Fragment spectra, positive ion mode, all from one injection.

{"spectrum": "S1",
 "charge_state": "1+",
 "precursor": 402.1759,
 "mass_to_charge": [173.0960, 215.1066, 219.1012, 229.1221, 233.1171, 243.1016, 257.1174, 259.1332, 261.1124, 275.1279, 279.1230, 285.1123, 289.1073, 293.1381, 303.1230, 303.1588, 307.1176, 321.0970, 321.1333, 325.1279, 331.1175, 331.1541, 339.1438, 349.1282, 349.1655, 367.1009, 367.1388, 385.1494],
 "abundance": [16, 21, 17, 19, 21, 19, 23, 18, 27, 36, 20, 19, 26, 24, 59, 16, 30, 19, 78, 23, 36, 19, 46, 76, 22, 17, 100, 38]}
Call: Ion C18H28NO9+, likely [M+NH4]+ of C18H24O9; structure open. Confidence 0.97. Elutes at 271 s.
Peaks: 173.0960 = C12H13O+ | 215.1066 = C14H15O2+ | 229.1221 = C15H17O2+ | 233.1171 = C14H17O3+ | 243.1016 = C15H15O3+ | 257.1174 = C16H17O3+ | 259.1332 = C16H19O3+ | 261.1124 = C15H17O4+ | 275.1279 = C16H19O4+ | 279.1230 = C15H19O5+ | 285.1123 = C17H17O4+ | 289.1073 = C16H17O5+ | 303.1230 = C17H19O5+ (loss of CH9NO4) | 307.1176 = C16H19O6+ (loss of C2H9NO3) | 321.0970 = C16H17O7+ (loss of C2H11NO2) | 321.1333 = C17H21O6+ (loss of CH7NO3) | 367.1388 = C18H23O8+ (loss of H2O + NH3) | 385.1494 = C18H25O9+ (loss of NH3)

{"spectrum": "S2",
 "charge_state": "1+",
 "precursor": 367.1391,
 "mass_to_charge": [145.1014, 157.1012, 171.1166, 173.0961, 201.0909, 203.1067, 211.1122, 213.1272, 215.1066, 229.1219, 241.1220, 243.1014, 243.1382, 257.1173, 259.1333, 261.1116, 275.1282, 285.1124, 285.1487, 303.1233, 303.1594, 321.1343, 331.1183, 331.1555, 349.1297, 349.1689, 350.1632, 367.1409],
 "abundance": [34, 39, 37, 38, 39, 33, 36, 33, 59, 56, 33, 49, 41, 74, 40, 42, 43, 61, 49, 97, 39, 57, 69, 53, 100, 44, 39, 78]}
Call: Ion formula C18H23O8+; adduct and structure open. Confidence 0.99. Elutes at 271 s.
Peaks: 145.1014 = C11H13+ | 157.1012 = C12H13+ | 171.1166 = C13H15+ | 173.0961 = C12H13O+ | 201.0909 = C13H13O2+ | 203.1067 = C13H15O2+ | 211.1122 = C15H15O+ | 213.1272 = C15H17O+ | 215.1066 = C14H15O2+ | 243.1382 = C16H19O2+ | 257.1173 = C16H17O3+ | 259.1333 = C16H19O3+ | 275.1282 = C16H19O4+ (loss of C2H4O4) | 285.1124 = C17H17O4+ (loss of CH6O4) | 303.1233 = C17H19O5+ (loss of CH2O2 + H2O) | 321.1343 = C17H21O6+ (loss of CH2O2) | 331.1183 = C18H19O6+ (loss of 2 H2O) | 349.1297 = C18H21O7+ (loss of H2O) | 367.1409 = C18H23O8+ precursor

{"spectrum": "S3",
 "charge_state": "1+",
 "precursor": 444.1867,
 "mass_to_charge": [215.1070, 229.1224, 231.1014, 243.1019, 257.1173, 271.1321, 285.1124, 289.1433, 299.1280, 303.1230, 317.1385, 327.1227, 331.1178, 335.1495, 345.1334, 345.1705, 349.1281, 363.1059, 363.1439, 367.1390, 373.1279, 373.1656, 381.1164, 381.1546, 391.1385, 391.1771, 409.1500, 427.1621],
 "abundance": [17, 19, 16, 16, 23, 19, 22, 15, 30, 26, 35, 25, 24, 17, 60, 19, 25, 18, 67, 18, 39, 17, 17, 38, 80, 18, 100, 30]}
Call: Ion C20H30NO10+, likely [M+NH4]+ of C20H26O10; structure open. Confidence 0.98. Elutes at 273 s.
Peaks: 215.1070 = C14H15O2+ | 229.1224 = C15H17O2+ | 231.1014 = C14H15O3+ | 243.1019 = C15H15O3+ | 285.1124 = C17H17O4+ | 299.1280 = C18H19O4+ | 303.1230 = C17H19O5+ | 317.1385 = C18H21O5+ | 327.1227 = C19H19O5+ | 331.1178 = C18H19O6+ | 335.1495 = C18H23O6+ | 345.1334 = C19H21O6+ (loss of CH9NO4) | 363.1439 = C19H23O7+ (loss of CH7NO3) | 367.1390 = C18H23O8+ (loss of C2H7NO2) | 381.1546 = C19H25O8+ (loss of CH5NO2) | 409.1500 = C20H25O9+ (loss of H2O + NH3) | 427.1621 = C20H27O10+ (loss of NH3)

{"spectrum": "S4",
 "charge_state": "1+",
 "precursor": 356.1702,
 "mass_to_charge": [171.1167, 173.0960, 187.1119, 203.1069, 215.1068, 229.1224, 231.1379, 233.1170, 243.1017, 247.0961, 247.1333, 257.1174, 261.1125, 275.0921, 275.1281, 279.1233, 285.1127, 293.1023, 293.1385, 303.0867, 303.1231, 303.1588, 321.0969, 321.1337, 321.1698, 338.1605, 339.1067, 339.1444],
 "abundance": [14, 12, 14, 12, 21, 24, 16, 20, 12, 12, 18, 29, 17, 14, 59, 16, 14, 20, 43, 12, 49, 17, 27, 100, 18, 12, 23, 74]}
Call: Ion formula C17H26NO7+; adduct and structure open. Confidence 1.00. Elutes at 274 s.
Peaks: 171.1167 = C13H15+ | 173.0960 = C12H13O+ | 187.1119 = C13H15O+ | 203.1069 = C13H15O2+ | 215.1068 = C14H15O2+ | 229.1224 = C15H17O2+ | 231.1379 = C15H19O2+ | 233.1170 = C14H17O3+ | 243.1017 = C15H15O3+ | 247.1333 = C15H19O3+ | 257.1174 = C16H17O3+ (loss of CH9NO4) | 261.1125 = C15H17O4+ (loss of C2H9NO3) | 275.0921 = C15H15O5+ (loss of C2H11NO2) | 275.1281 = C16H19O4+ (loss of CH7NO3) | 279.1233 = C15H19O5+ (loss of C2H7NO2) | 285.1127 = C17H17O4+ (loss of H9NO3) | 293.1023 = C15H17O6+ (loss of C2H9NO) | 293.1385 = C16H21O5+ (loss of CH5NO2) | 303.1231 = C17H19O5+ (loss of 2 H2O + NH3) | 321.1337 = C17H21O6+ (loss of H2O + NH3) | 338.1605 = C17H24NO6+ (loss of H2O) | 339.1444 = C17H23O7+ (loss of NH3)

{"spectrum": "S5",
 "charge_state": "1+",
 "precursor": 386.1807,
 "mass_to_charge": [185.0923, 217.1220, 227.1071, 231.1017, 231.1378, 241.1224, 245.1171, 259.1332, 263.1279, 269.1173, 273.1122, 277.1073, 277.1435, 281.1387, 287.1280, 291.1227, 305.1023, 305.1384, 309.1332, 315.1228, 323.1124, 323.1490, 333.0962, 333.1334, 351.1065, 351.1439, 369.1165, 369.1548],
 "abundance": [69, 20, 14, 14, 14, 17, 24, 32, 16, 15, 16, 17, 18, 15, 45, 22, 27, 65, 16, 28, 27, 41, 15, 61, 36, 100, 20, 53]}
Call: Ion C18H28NO8+, likely [M+NH4]+ of C18H24O8; structure open. Confidence 0.98. Elutes at 275 s.
Peaks: 217.1220 = C14H17O2+ | 227.1071 = C15H15O2+ | 231.1378 = C15H19O2+ | 241.1224 = C16H17O2+ | 245.1171 = C15H17O3+ | 259.1332 = C16H19O3+ | 263.1279 = C15H19O4+ | 269.1173 = C17H17O3+ | 273.1122 = C16H17O4+ | 277.1073 = C15H17O5+ | 277.1435 = C16H21O4+ | 281.1387 = C15H21O5+ | 287.1280 = C17H19O4+ (loss of CH9NO4) | 291.1227 = C16H19O5+ (loss of C2H9NO3) | 305.1023 = C16H17O6+ (loss of C2H11NO2) | 305.1384 = C17H21O5+ (loss of CH7NO3) | 315.1228 = C18H19O5+ (loss of H9NO3) | 323.1490 = C17H23O6+ (loss of CH5NO2) | 333.1334 = C18H21O6+ (loss of 2 H2O + NH3) | 351.1439 = C18H23O7+ (loss of H2O + NH3) | 369.1548 = C18H25O8+ (loss of NH3)

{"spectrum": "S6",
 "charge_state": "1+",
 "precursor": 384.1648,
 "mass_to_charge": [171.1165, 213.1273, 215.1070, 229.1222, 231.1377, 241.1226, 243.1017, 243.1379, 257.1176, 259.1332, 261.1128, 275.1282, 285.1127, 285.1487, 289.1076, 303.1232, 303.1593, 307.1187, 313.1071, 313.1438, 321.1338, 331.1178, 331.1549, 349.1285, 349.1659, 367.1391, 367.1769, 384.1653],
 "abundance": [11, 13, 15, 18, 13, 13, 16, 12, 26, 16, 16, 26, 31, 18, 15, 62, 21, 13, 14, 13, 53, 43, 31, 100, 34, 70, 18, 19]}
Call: Ion C18H26NO8+, likely [M+NH4]+ of C18H22O8; structure open. Confidence 0.97. Elutes at 275 s.
Peaks: 171.1165 = C13H15+ | 213.1273 = C15H17O+ | 215.1070 = C14H15O2+ | 229.1222 = C15H17O2+ | 241.1226 = C16H17O2+ | 243.1017 = C15H15O3+ | 243.1379 = C16H19O2+ | 257.1176 = C16H17O3+ | 259.1332 = C16H19O3+ | 261.1128 = C15H17O4+ | 275.1282 = C16H19O4+ | 285.1127 = C17H17O4+ (loss of CH9NO4) | 289.1076 = C16H17O5+ (loss of C2H9NO3) | 303.1232 = C17H19O5+ (loss of CH7NO3) | 307.1187 = C16H19O6+ (loss of C2H7NO2) | 313.1071 = C18H17O5+ (loss of H9NO3) | 321.1338 = C17H21O6+ (loss of CH5NO2) | 331.1178 = C18H19O6+ (loss of 2 H2O + NH3) | 349.1285 = C18H21O7+ (loss of H2O + NH3) | 367.1391 = C18H23O8+ (loss of NH3) | 384.1653 = C18H26NO8+ precursor

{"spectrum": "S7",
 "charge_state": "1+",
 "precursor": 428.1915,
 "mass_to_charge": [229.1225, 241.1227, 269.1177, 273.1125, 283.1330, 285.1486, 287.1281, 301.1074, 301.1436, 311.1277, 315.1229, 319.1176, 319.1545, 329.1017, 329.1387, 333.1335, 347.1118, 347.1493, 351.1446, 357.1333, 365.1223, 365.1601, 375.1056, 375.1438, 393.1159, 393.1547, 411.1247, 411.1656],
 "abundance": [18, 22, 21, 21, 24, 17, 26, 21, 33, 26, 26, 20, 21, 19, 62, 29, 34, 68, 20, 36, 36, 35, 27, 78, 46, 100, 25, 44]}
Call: Ion C20H30NO9+, likely [M+NH4]+ of C20H26O9; structure open. Confidence 0.99. Elutes at 276 s.
Peaks: 229.1225 = C15H17O2+ | 269.1177 = C17H17O3+ | 283.1330 = C18H19O3+ | 285.1486 = C18H21O3+ | 287.1281 = C17H19O4+ | 301.1074 = C17H17O5+ | 301.1436 = C18H21O4+ | 315.1229 = C18H19O5+ | 319.1545 = C18H23O5+ | 329.1387 = C19H21O5+ (loss of CH9NO4) | 333.1335 = C18H21O6+ (loss of C2H9NO3) | 347.1493 = C19H23O6+ (loss of CH7NO3) | 351.1446 = C18H23O7+ (loss of C2H7NO2) | 357.1333 = C20H21O6+ (loss of H9NO3) | 365.1601 = C19H25O7+ (loss of CH5NO2) | 375.1438 = C20H23O7+ (loss of 2 H2O + NH3) | 393.1547 = C20H25O8+ (loss of H2O + NH3) | 411.1656 = C20H27O9+ (loss of NH3)

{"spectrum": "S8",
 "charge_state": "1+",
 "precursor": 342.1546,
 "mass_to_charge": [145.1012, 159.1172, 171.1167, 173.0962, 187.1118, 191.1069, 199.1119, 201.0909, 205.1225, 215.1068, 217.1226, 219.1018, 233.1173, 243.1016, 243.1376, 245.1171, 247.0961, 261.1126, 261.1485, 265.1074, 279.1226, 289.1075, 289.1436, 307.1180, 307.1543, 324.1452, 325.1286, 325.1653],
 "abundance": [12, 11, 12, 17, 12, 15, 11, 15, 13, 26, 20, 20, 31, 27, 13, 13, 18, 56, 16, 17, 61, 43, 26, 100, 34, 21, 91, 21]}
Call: Ion formula C16H24NO7+; adduct and structure open. Confidence 1.00. Elutes at 276 s.
Peaks: 145.1012 = C11H13+ | 159.1172 = C12H15+ | 171.1167 = C13H15+ | 173.0962 = C12H13O+ | 187.1118 = C13H15O+ | 191.1069 = C12H15O2+ | 199.1119 = C14H15O+ | 201.0909 = C13H13O2+ | 205.1225 = C13H17O2+ | 215.1068 = C14H15O2+ | 217.1226 = C14H17O2+ | 219.1018 = C13H15O3+ | 233.1173 = C14H17O3+ | 243.1016 = C15H15O3+ (loss of CH9NO4) | 245.1171 = C15H17O3+ (loss of CH7NO4) | 261.1126 = C15H17O4+ (loss of CH7NO3) | 265.1074 = C14H17O5+ (loss of C2H7NO2) | 289.1075 = C16H17O5+ (loss of 2 H2O + NH3) | 307.1180 = C16H19O6+ (loss of H2O + NH3) | 324.1452 = C16H22NO6+ (loss of H2O) | 325.1286 = C16H21O7+ (loss of NH3)

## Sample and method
Source given for the study: environmental samples
MS platform: Q Exactive
Preparation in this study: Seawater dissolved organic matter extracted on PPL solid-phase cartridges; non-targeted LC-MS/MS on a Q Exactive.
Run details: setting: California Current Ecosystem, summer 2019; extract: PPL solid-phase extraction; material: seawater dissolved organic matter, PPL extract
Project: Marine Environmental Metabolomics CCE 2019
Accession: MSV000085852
